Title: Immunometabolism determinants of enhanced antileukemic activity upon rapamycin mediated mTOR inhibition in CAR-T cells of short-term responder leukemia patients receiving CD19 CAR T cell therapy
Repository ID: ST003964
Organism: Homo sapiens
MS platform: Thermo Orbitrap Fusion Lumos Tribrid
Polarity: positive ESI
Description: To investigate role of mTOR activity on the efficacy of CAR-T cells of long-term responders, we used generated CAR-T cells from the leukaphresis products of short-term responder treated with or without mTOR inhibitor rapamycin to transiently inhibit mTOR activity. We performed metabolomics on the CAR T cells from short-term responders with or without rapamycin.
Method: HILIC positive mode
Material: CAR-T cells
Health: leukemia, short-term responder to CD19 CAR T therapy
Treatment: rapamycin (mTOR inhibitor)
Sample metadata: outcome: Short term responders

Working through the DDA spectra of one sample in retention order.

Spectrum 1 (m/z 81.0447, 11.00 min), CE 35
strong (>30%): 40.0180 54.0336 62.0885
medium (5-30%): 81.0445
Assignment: Composition C4H5N2+; not identified further. Confidence 1.00.
Peak assignments: 40.0180 C2H2N+ loss of C2H3N | 54.0336 C3H4N+ loss of HCN | 81.0445 C4H5N2+ precursor

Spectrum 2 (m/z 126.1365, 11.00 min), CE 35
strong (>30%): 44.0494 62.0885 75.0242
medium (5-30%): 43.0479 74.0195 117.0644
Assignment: No confident match or formula.

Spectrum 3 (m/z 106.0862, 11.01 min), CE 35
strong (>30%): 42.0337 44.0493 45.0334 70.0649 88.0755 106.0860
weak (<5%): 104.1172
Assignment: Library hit: Diethanolamine; C4H11NO2; [M+H]+; OCCNCCO. (Organic nitrogen compounds / Organonitrogen compounds).
Peak assignments: 42.0337 C2H4N+ loss of C2H8O2 | 44.0493 C2H6N+ loss of C2H6O2 | 45.0334 C2H5O+ loss of C2H7NO | 70.0649 C4H8N+ loss of 2 H2O | 88.0755 C4H10NO+ loss of H2O | 106.0860 C4H12NO2+ precursor

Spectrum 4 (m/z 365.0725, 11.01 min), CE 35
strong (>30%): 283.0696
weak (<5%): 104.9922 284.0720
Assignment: Unassigned.

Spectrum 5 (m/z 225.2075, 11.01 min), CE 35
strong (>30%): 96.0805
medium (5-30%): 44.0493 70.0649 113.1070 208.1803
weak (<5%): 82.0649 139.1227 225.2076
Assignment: Likely formula C12H24N4 ([M+H]+, ion C12H25N4+). Confidence 0.91.
Peak assignments: 44.0493 C2H6N+ | 70.0649 C4H8N+ | 82.0649 C5H8N+ | 96.0805 C6H10N+ | 113.1070 C6H13N2+ | 139.1227 C8H15N2+ loss of C4H10N2 | 208.1803 C12H22N3+ loss of NH3 | 225.2076 C12H25N4+ precursor
Ranked candidates for C12H24N4 [M+H]+: 19% CC1CC2NC(C)NC3NC(C)CC(N1)C23 | 8% 5,12-dimethyl-1,4,8,11-tetrazacyclotetradeca-4,11-diene, CC1=NCCNCCC(C)=NCCNCC1 | 7% CC1CC2NC(C)CC3NC(C)CC(N1)N32 | 66% other

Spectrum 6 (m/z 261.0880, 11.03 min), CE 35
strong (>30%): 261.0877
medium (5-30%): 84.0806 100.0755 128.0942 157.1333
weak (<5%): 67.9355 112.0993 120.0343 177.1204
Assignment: [M+Na]+ of C8H18N2O4S: 4-(2-Hydroxyethyl)-1-piperazineethanesulfonic acid, O=S(=O)(O)CCN1CCN(CCO)CC1. Likely class: Diazinanes. Confidence 0.94.
Peak assignments: 84.0806 C5H10N+ | 100.0755 C5H10NO+ | 157.1333 C8H17N2O+ | 261.0877 C8H18N2NaO4S+ precursor
Ranked candidates for C8H18N2O4S [M+Na]+: 94% 4-(2-Hydroxyethyl)-1-piperazineethanesulfonic acid, O=S(=O)(O)CCN1CCN(CCO)CC1 | 6% other

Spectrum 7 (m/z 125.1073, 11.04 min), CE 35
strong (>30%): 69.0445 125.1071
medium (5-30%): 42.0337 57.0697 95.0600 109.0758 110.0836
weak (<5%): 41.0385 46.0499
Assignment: Composition C7H13N2+; not identified further. Likely class: Azoles. Confidence 1.00.
Peak assignments: 41.0385 C3H5+ loss of C4H8N2 | 42.0337 C2H4N+ loss of C5H9N | 57.0697 C4H9+ loss of C3H4N2 | 69.0445 C3H5N2+ loss of C4H8 | 95.0600 C5H7N2+ loss of C2H6 | 109.0758 C6H9N2+ loss of CH4 | 125.1071 C7H13N2+ precursor

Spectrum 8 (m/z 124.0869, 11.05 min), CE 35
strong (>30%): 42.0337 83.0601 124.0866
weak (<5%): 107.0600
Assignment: Composition C6H10N3+; not identified further. Confidence 1.00.
Peak assignments: 42.0337 C2H4N+ loss of C4H6N2 | 83.0601 C4H7N2+ loss of C2H3N | 107.0600 C6H7N2+ loss of NH3 | 124.0866 C6H10N3+ precursor

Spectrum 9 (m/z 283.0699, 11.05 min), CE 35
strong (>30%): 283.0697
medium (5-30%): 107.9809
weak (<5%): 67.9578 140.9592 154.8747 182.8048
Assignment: No annotation.

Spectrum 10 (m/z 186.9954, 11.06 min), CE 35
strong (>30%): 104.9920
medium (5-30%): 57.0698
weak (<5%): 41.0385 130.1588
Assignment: Unassigned.

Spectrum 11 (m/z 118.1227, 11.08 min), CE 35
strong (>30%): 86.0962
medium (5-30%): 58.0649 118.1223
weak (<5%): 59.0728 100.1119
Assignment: Composition C6H16NO+; not identified further. Confidence 1.00.
Peak assignments: 58.0649 C3H8N+ loss of C3H8O | 86.0962 C5H12N+ loss of CH4O | 118.1223 C6H16NO+ precursor

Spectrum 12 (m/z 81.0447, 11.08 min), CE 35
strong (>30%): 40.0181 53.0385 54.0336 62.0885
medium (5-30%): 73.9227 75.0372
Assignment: Composition C4H5N2+; not identified further. Confidence 1.00.
Peak assignments: 40.0181 C2H2N+ loss of C2H3N | 54.0336 C3H4N+ loss of HCN

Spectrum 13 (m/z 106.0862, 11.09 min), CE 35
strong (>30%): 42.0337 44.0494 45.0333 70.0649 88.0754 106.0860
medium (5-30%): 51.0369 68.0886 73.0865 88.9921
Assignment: [M+H]+ of Diethanolamine (C4H11NO2); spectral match. OCCNCCO. (Organonitrogen compounds).
Peak assignments: 42.0337 C2H4N+ loss of C2H8O2 | 44.0494 C2H6N+ loss of C2H6O2 | 45.0333 C2H5O+ loss of C2H7NO | 70.0649 C4H8N+ loss of 2 H2O | 88.0754 C4H10NO+ loss of H2O | 106.0860 C4H12NO2+ precursor

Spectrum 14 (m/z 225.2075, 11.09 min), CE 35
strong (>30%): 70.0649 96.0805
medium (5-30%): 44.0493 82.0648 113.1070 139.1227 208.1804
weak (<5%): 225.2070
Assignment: Likely formula C12H24N4 ([M+H]+, ion C12H25N4+). Confidence 0.91.
Peak assignments: 44.0493 C2H6N+ | 70.0649 C4H8N+ | 82.0648 C5H8N+ | 96.0805 C6H10N+ | 113.1070 C6H13N2+ | 139.1227 C8H15N2+ loss of C4H10N2 | 208.1804 C12H22N3+ loss of NH3 | 225.2070 C12H25N4+ precursor
Ranked candidates for C12H24N4 [M+H]+: 19% CC1CC2NC(C)NC3NC(C)CC(N1)C23 | 8% 5,12-dimethyl-1,4,8,11-tetrazacyclotetradeca-4,11-diene, CC1=NCCNCCC(C)=NCCNCC1 | 7% CC1CC2NC(C)CC3NC(C)CC(N1)N32 | 66% other

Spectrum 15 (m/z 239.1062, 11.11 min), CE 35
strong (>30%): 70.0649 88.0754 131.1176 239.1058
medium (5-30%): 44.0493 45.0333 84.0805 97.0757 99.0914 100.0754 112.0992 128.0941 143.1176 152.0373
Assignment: Neutral formula C8H18N2O4S ([M+H]+); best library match 4-(2-Hydroxyethyl)-1-piperazineethanesulfonic acid, SMILES S(=O)(=O)(O)CCN1CCN(CCO)CC1. Class: Diazinanes.
Peak assignments: 44.0493 C2H6N+ | 45.0333 C2H5O+ | 70.0649 C4H8N+ | 84.0805 C5H10N+ | 88.0754 C4H10NO+ | 97.0757 C5H9N2+ | 99.0914 C5H11N2+ | 100.0754 C5H10NO+ | 131.1176 C6H15N2O+ | 143.1176 C7H15N2O+ loss of CH4O3S | 152.0373 C4H10NO3S+ loss of C4H9NO | 239.1058 C8H19N2O4S+ precursor

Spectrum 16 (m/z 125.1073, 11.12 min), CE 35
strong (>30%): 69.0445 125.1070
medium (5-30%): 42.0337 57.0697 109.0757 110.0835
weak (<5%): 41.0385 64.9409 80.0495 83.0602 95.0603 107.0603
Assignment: Composition C7H13N2+; not identified further. Likely class: Azoles. Confidence 1.00.
Peak assignments: 41.0385 C3H5+ loss of C4H8N2 | 42.0337 C2H4N+ loss of C5H9N | 57.0697 C4H9+ loss of C3H4N2 | 69.0445 C3H5N2+ loss of C4H8 | 80.0495 C5H6N+ loss of C2H7N | 83.0602 C4H7N2+ loss of C3H6 | 95.0603 C5H7N2+ loss of C2H6 | 109.0757 C6H9N2+ loss of CH4 | 125.1070 C7H13N2+ precursor

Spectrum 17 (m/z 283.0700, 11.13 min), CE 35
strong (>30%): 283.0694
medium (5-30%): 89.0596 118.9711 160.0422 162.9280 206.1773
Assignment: Unassigned.

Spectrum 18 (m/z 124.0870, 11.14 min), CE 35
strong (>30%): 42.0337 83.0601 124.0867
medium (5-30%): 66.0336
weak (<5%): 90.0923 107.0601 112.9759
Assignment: Composition C6H10N3+; not identified further. Confidence 0.98.
Peak assignments: 42.0337 C2H4N+ loss of C4H6N2 | 66.0336 C4H4N+ loss of C2H6N2 | 83.0601 C4H7N2+ loss of C2H3N | 107.0601 C6H7N2+ loss of NH3 | 124.0867 C6H10N3+ precursor

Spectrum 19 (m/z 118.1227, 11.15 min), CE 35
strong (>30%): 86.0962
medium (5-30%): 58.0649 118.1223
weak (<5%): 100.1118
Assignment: Composition C6H16NO+; not identified further. Confidence 1.00.
Peak assignments: 58.0649 C3H8N+ loss of C3H8O | 86.0962 C5H12N+ loss of CH4O | 118.1223 C6H16NO+ precursor

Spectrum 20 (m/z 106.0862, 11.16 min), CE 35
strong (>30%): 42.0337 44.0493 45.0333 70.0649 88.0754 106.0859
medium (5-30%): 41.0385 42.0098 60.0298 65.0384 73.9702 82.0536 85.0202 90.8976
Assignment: [M+H]+ of Diethanolamine (C4H11NO2); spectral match. OCCNCCO. Compound class: Organic nitrogen compounds / Organonitrogen compounds.
Peak assignments: 41.0385 C3H5+ loss of CH7NO2 | 42.0337 C2H4N+ loss of C2H8O2 | 44.0493 C2H6N+ loss of C2H6O2 | 45.0333 C2H5O+ loss of C2H7NO | 70.0649 C4H8N+ loss of 2 H2O | 88.0754 C4H10NO+ loss of H2O | 106.0859 C4H12NO2+ precursor

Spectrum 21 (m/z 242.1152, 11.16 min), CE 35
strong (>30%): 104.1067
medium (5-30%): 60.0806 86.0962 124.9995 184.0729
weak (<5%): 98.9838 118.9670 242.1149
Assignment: Composition C8H21NO5P+; not identified further. Confidence 0.95.
Peak assignments: 60.0806 C3H10N+ | 86.0962 C5H12N+ | 98.9838 H4O4P+ | 104.1067 C5H14NO+ | 124.9995 C2H6O4P+ | 184.0729 C5H15NO4P+ loss of C3H6O | 242.1149 C8H21NO5P+ precursor
Ranked candidates: 17% C[N+](C)(C)CCOP(=O)(O)OCCCO as [M+H]+ | 10% CC(O)COP(=O)([O-])OCC[N+](C)(C)C as [M+H]+ (in silico) | 5% CC(CO)OP(=O)([O-])OCC[N+](C)(C)C as [M+H]+ (in silico) | 68% other

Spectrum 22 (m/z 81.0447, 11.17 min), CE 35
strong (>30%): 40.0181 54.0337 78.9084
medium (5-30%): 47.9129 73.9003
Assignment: Composition C4H5N2+; not identified further. Confidence 1.00.
Peak assignments: 40.0181 C2H2N+ loss of C2H3N | 54.0337 C3H4N+ loss of HCN

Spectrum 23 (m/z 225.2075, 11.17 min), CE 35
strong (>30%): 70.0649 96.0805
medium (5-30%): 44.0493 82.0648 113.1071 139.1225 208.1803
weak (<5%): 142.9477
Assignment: Likely formula C12H24N4 ([M+H]+, ion C12H25N4+). Confidence 0.91.
Peak assignments: 44.0493 C2H6N+ | 70.0649 C4H8N+ | 82.0648 C5H8N+ | 96.0805 C6H10N+ | 113.1071 C6H13N2+ | 139.1225 C8H15N2+ loss of C4H10N2 | 208.1803 C12H22N3+ loss of NH3
Ranked candidates for C12H24N4 [M+H]+: 19% CC1CC2NC(C)NC3NC(C)CC(N1)C23 | 8% 5,12-dimethyl-1,4,8,11-tetrazacyclotetradeca-4,11-diene, CC1=NCCNCCC(C)=NCCNCC1 | 7% CC1CC2NC(C)CC3NC(C)CC(N1)N32 | 66% other

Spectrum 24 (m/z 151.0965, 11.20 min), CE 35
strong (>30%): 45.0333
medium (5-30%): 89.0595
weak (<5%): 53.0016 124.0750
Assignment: Composition C6H15O4+; not identified further. Confidence 1.00.
Peak assignments: 45.0333 C2H5O+ | 89.0595 C4H9O2+ loss of C2H6O2
Ranked candidates for C6H14O4 [M+H]+: 15% Triethylene glycol, OCCOCCOCCO | 4% 2,4-dimethoxybutane-1,3-diol, COCC(O)C(CO)OC | 81% other

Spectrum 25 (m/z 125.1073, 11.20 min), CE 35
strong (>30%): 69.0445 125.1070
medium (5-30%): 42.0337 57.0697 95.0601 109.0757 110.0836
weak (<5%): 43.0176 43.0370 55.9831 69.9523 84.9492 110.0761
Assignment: Composition C7H13N2+; not identified further. Likely class: Azoles. Confidence 1.00.
Peak assignments: 42.0337 C2H4N+ loss of C5H9N | 57.0697 C4H9+ loss of C3H4N2 | 69.0445 C3H5N2+ loss of C4H8 | 95.0601 C5H7N2+ loss of C2H6 | 109.0757 C6H9N2+ loss of CH4 | 125.1070 C7H13N2+ precursor

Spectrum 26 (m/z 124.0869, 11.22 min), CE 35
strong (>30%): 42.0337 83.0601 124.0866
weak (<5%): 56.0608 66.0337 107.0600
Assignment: Composition C6H10N3+; not identified further. Confidence 1.00.
Peak assignments: 42.0337 C2H4N+ loss of C4H6N2 | 66.0337 C4H4N+ loss of C2H6N2 | 83.0601 C4H7N2+ loss of C2H3N | 107.0600 C6H7N2+ loss of NH3 | 124.0866 C6H10N3+ precursor

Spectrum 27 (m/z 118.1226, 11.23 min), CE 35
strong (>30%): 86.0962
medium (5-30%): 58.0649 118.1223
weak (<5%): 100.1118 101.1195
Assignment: Composition C6H16NO+; not identified further. Confidence 1.00.
Peak assignments: 58.0649 C3H8N+ loss of C3H8O | 86.0962 C5H12N+ loss of CH4O | 118.1223 C6H16NO+ precursor

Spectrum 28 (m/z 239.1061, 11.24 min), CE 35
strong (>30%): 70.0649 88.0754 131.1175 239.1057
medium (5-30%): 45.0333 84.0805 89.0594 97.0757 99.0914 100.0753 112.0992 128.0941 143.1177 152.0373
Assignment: Level 2: 4-(2-Hydroxyethyl)-1-piperazineethanesulfonic acid | C8H18N2O4S | [M+H]+ | O=S(=O)(O)CCN1CCN(CCO)CC1. Class: Organoheterocyclic compounds > Diazinanes.
Peak assignments: 45.0333 C2H5O+ | 70.0649 C4H8N+ | 84.0805 C5H10N+ | 88.0754 C4H10NO+ | 97.0757 C5H9N2+ | 99.0914 C5H11N2+ | 100.0753 C5H10NO+ | 131.1175 C6H15N2O+ | 143.1177 C7H15N2O+ loss of CH4O3S | 152.0373 C4H10NO3S+ loss of C4H9NO | 239.1057 C8H19N2O4S+ precursor

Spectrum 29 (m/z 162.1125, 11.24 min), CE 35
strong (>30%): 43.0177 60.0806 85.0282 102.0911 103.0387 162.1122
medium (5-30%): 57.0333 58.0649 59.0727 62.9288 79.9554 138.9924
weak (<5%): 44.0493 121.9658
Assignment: Composition C7H16NO3+; not identified further. Likely class: Organonitrogen compounds. Confidence 1.00.
Peak assignments: 43.0177 C2H3O+ | 44.0493 C2H6N+ | 57.0333 C3H5O+ | 58.0649 C3H8N+ | 60.0806 C3H10N+ | 85.0282 C4H5O2+ loss of C3H11NO | 102.0911 C5H12NO+ loss of C2H4O2 | 103.0387 C4H7O3+ loss of C3H9N | 162.1122 C7H16NO3+ precursor

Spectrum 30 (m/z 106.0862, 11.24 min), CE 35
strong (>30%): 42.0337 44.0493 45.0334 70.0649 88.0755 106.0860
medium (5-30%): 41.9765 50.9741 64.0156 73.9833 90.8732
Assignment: [M+H]+, C4H11NO2, OCCNCCO, Diethanolamine [level 2]. Compound class: Organonitrogen compounds.
Peak assignments: 42.0337 C2H4N+ loss of C2H8O2 | 44.0493 C2H6N+ loss of C2H6O2 | 45.0334 C2H5O+ loss of C2H7NO | 70.0649 C4H8N+ loss of 2 H2O | 88.0755 C4H10NO+ loss of H2O | 106.0860 C4H12NO2+ precursor
